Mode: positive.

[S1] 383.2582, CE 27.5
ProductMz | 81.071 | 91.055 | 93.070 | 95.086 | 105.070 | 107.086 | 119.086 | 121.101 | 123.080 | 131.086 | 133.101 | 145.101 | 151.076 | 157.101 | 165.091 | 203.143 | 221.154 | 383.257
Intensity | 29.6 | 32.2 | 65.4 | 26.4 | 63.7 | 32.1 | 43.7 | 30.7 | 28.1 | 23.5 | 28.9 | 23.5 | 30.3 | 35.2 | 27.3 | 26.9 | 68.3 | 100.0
assignment | C6H9+ | C7H7+ | C7H9+ | C7H11+ | C8H9+ | C8H11+ | C9H11+ | C9H13+ | C8H11O+ | C10H11+ | C10H13+ | C11H13+ | C9H11O2+ | C12H13+ | C10H13O2+ | C14H19O+ loss of C11H16O2 | C14H21O2+ loss of C11H14O | precursor
Assignment: Ion C25H35O3+, likely [M+H]+ of C25H34O3; structure open. Likely class: Prenol lipids.
Possible structures for C25H34O3 [M+H]+ (probability): 5,6-epoxy-3-hydroxy-5,6-dihydro-12'-apo-beta-caroten-12'-al, CC(C=O)=CC=CC=C(C)C=CC=C(C)C=CC12OC1(C)CC(O)CC2(C)C, p=25%; CC(C=O)=CC=CC=C(C)C=CC=C(C)C=C=C1C(C)(C)CC(O)CC1(C)O, p=4%; CC(C=CC=C(C)C=CC1=C(C)C(=O)C(O)CC1(C)C)=CC=CC=C(C)CO (in silico), p=3%; something else, p=68%

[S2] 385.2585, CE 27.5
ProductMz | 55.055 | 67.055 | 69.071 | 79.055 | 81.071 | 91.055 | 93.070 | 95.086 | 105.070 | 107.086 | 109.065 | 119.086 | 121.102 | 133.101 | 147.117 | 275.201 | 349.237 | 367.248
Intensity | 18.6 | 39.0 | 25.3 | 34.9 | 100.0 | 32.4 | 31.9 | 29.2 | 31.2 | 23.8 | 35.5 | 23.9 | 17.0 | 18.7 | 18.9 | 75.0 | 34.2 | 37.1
assignment | C4H7+ | C5H7+ | C5H9+ | C6H7+ | C6H9+ | C7H7+ | C7H9+ | C7H11+ | C8H9+ | C8H11+ | C7H9O+ | C9H11+ | C9H13+ | C10H13+ | C11H15+ | C18H27O2+ loss of C3H10O4 | C21H33O4+ loss of 2 H2O | C21H35O5+ loss of H2O
Assignment: The ion is C21H37O6+.

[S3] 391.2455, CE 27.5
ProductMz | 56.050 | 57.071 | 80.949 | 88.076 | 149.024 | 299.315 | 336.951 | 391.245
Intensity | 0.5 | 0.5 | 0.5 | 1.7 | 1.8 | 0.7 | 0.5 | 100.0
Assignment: Not annotated.

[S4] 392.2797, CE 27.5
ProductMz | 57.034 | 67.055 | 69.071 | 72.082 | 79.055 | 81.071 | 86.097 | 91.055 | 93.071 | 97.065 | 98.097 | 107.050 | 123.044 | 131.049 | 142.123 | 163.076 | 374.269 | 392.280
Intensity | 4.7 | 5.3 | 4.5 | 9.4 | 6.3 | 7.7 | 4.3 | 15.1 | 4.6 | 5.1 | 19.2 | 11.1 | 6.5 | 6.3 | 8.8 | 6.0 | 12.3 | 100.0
assignment | C3H5O+ | C5H7+ | C5H9+ | C4H10N+ | C6H7+ | C6H9+ | C5H12N+ | C7H7+ | C7H9+ | C6H9O+ | C6H12N+ | C7H7O+ | C7H7O2+ | C9H7O+ | C8H16NO+ | C10H11O2+ | C23H36NO3+ loss of H2O | precursor
Assignment: The ion is C23H38NO4+.

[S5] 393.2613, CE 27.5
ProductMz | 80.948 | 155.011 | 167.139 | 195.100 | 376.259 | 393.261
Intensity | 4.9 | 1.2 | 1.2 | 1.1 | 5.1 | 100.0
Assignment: Unassigned.

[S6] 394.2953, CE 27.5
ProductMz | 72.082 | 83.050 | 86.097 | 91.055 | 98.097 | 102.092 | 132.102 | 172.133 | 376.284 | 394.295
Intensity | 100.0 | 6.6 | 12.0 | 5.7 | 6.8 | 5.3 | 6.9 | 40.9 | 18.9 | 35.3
assignment | C4H10N+ | C5H7O+ | C5H12N+ | C7H7+ | C6H12N+ | C5H12NO+ | C6H14NO2+ | C9H18NO2+ | C23H38NO3+ loss of H2O | precursor
Assignment: The ion is C23H40NO4+.

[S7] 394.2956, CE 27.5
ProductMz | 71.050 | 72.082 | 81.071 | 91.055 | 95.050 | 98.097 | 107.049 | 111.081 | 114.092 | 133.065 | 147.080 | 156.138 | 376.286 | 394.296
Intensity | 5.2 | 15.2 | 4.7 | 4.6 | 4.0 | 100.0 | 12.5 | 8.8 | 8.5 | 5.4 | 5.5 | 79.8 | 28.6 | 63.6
assignment | C4H7O+ | C4H10N+ | C6H9+ | C7H7+ | C6H7O+ | C6H12N+ | C7H7O+ | C7H11O+ | C6H12NO+ | C9H9O+ | C10H11O+ | C9H18NO+ | C23H38NO3+ loss of H2O | precursor
Assignment: Best ion formula, uncertain: C23H40NO4+.

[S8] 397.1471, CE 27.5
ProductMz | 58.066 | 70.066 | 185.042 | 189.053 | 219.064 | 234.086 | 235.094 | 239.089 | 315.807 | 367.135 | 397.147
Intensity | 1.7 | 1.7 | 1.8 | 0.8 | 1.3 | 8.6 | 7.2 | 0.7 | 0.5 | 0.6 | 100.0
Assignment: No annotation.

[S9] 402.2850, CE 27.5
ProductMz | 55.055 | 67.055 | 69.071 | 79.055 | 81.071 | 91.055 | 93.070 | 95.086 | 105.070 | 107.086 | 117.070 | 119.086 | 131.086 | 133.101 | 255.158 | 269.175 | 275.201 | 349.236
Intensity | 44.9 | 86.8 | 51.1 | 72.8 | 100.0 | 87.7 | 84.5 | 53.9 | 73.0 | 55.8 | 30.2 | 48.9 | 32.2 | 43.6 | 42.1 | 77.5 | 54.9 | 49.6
assignment | C4H7+ | C5H7+ | C5H9+ | C6H7+ | C6H9+ | C7H7+ | C7H9+ | C7H11+ | C8H9+ | C8H11+ | C9H9+ | C9H11+ | C10H11+ | C10H13+ | - | C15H25O4+ loss of C6H15NO2 | C18H27O2+ loss of C3H13NO4 | -
Assignment: Ion C21H40NO6+, likely [M+NH4]+ of C21H36O6; structure open.

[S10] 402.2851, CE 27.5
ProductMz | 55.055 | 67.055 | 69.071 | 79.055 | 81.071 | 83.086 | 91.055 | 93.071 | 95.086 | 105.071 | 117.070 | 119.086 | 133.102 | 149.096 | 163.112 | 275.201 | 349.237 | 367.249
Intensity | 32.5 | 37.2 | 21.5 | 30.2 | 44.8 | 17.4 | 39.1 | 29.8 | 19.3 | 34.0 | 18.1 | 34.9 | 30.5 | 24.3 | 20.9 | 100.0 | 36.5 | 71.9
assignment | C4H7+ | C5H7+ | C5H9+ | C6H7+ | C6H9+ | C6H11+ | C7H7+ | C7H9+ | C7H11+ | C8H9+ | C9H9+ | C9H11+ | C10H13+ | C10H13O+ | C11H15O+ | C18H27O2+ loss of C3H13NO4 | - | C21H35O5+ loss of H2O + NH3
Assignment: Ion C21H40NO6+, likely [M+NH4]+ of C21H36O6; structure open.

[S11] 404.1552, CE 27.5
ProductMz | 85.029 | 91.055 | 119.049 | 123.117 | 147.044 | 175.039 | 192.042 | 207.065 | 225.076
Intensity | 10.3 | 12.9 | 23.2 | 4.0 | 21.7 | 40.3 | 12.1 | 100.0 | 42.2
assignment | C4H5O2+ | C7H7+ | C8H7O+ | C9H15+ | C9H7O2+ | C10H7O3+ | C10H8O4+• | C11H11O4+ loss of C6H15NO6 | C11H13O5+ loss of C6H13NO5
Assignment: Ion C17H26NO10+, likely [M+NH4]+ of C17H22O10; structure open. Likely class: Organooxygen compounds.
Possible structures for C17H22O10 [M+NH4]+ (probability): Sinapic acid O-glucoside, COc1cc(C=CC(=O)O)cc(OC)c1OC1OC(CO)C(O)C(O)C1O, p=44%; Sinapoylhexoside, COc1cc(C=CC(=O)OC2OC(CO)C(O)C(O)C2O)cc(OC)c1O, p=40%; something else, p=16%

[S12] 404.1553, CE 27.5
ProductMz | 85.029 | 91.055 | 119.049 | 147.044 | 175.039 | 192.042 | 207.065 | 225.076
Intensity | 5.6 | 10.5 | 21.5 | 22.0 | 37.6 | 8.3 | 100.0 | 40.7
assignment | C4H5O2+ | C7H7+ | C8H7O+ | C9H7O2+ | C10H7O3+ | - | C11H11O4+ loss of C6H15NO6 | C11H13O5+ loss of C6H13NO5
Assignment: Ion C17H26NO10+, likely [M+NH4]+ of C17H22O10; structure open. Likely class: Organooxygen compounds.
Possible structures for C17H22O10 [M+NH4]+ (probability): Sinapic acid O-glucoside, COc1cc(C=CC(=O)O)cc(OC)c1OC1OC(CO)C(O)C(O)C1O, p=44%; Sinapoylhexoside, COc1cc(C=CC(=O)OC2OC(CO)C(O)C(O)C2O)cc(OC)c1O, p=40%; something else, p=16%

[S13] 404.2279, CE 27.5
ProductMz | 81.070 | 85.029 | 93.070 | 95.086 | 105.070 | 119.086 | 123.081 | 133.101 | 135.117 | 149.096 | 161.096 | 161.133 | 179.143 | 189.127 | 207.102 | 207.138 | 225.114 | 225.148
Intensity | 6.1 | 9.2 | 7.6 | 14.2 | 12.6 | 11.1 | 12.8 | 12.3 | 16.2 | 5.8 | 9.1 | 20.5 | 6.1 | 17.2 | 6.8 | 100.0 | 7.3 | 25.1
assignment | C6H9+ | C4H5O2+ | C7H9+ | C7H11+ | C8H9+ | C9H11+ | C8H11O+ | C10H13+ | C10H15+ | C10H13O+ | C11H13O+ | C12H17+ | C12H19O+ | C13H17O+ | C12H15O3+ loss of C7H19NO5 | C13H19O2+ loss of C6H15NO6 | - | C13H21O3+ loss of C6H13NO5
Assignment: Ion C19H34NO8+, likely [M+NH4]+ of C19H30O8; structure open.

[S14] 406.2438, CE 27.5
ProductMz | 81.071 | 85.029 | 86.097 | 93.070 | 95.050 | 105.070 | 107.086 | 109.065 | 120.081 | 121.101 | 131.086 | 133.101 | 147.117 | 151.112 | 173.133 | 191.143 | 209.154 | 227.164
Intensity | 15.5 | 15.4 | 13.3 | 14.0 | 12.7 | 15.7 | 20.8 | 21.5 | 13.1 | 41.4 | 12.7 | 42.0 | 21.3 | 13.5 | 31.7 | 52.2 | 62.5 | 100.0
assignment | C6H9+ | C4H5O2+ | - | C7H9+ | C6H7O+ | C8H9+ | C8H11+ | C7H9O+ | - | C9H13+ | C10H11+ | C10H13+ | C11H15+ | C10H15O+ | C13H17+ | C13H19O+ | C13H21O2+ loss of C6H15NO6 | C13H23O3+ loss of C6H13NO5
Assignment: The ion is C19H36NO8+.

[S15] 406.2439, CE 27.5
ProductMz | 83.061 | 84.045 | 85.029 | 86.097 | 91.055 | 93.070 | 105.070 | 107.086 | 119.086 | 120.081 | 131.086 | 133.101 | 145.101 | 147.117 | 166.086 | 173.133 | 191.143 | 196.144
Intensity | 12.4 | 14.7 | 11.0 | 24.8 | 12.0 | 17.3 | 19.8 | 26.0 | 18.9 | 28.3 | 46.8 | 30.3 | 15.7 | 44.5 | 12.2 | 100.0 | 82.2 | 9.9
assignment | - | - | C4H5O2+ | - | C7H7+ | C7H9+ | C8H9+ | C8H11+ | C9H11+ | - | C10H11+ | C10H13+ | C11H13+ | C11H15+ | C9H12NO2+ | C13H17+ | C13H19O+ | -
Assignment: The ion is C19H36NO8+. Likely class: Prenol lipids.

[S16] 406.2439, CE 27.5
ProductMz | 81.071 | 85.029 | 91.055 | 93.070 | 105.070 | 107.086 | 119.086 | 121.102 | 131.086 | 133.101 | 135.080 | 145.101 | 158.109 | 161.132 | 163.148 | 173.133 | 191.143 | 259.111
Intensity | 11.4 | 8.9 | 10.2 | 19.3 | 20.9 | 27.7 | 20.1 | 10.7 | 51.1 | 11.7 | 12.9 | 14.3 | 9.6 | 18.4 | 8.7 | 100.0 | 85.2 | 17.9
assignment | C6H9+ | C4H5O2+ | C7H7+ | C7H9+ | C8H9+ | C8H11+ | C9H11+ | C9H13+ | C10H11+ | C10H13+ | C9H11O+ | C11H13+ | - | C12H17+ | C12H19+ | C13H17+ | C13H19O+ | -
Assignment: Ion C19H36NO8+, likely [M+NH4]+ of C19H32O8; structure open. Likely class: Prenol lipids.

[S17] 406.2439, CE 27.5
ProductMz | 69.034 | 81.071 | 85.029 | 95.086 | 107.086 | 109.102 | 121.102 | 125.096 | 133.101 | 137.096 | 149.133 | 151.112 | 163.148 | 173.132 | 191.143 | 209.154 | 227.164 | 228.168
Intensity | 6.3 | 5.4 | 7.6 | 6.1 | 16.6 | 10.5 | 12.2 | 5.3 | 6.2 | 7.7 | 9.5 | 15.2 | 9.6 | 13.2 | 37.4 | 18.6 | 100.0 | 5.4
assignment | C4H5O+ | C6H9+ | C4H5O2+ | C7H11+ | C8H11+ | C8H13+ | C9H13+ | C8H13O+ | C10H13+ | C9H13O+ | C11H17+ | C10H15O+ | C12H19+ | C13H17+ | C13H19O+ | C13H21O2+ loss of C6H15NO6 | C13H23O3+ loss of C6H13NO5 | -
Assignment: Ion C19H36NO8+, likely [M+NH4]+ of C19H32O8; structure open.

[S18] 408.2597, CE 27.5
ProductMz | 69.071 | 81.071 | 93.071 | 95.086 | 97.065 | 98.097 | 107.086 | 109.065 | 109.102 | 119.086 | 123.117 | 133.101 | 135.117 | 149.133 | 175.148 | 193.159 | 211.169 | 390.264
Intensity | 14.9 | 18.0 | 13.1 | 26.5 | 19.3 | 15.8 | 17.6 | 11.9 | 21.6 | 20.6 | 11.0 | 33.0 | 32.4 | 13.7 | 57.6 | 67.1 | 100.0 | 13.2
assignment | C5H9+ | C6H9+ | C7H9+ | C7H11+ | C6H9O+ | - | C8H11+ | C7H9O+ | C8H13+ | C9H11+ | C9H15+ | C10H13+ | C10H15+ | C11H17+ | C13H19+ | C13H21O+ | C13H23O2+ loss of C6H15NO6 | -
Assignment: The ion is C19H38NO8+.

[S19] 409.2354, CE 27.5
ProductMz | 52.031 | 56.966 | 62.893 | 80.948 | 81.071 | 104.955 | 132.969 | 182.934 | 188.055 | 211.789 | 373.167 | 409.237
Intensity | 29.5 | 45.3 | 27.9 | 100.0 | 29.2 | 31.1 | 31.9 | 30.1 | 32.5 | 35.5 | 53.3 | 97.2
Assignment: Not annotated.

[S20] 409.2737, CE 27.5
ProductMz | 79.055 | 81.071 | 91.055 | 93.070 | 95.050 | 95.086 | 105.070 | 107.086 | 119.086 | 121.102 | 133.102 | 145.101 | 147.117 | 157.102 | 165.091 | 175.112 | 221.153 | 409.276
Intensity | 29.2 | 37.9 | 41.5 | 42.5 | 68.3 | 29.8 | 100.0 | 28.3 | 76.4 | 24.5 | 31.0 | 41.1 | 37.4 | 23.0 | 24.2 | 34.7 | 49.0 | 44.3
assignment | C6H7+ | C6H9+ | C7H7+ | C7H9+ | C6H7O+ | C7H11+ | C8H9+ | C8H11+ | C9H11+ | C9H13+ | C10H13+ | C11H13+ | C11H15+ | C12H13+ | C10H13O2+ | C12H15O+ | C14H21O2+ loss of C13H16O | precursor
Assignment: The ion is C27H37O3+.

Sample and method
Source given for the study: Pinellia ternata
Instrument: Q Exactive
Dataset: Reference metabolome of Pinellia ternata, several tissues, redundant spectra removed
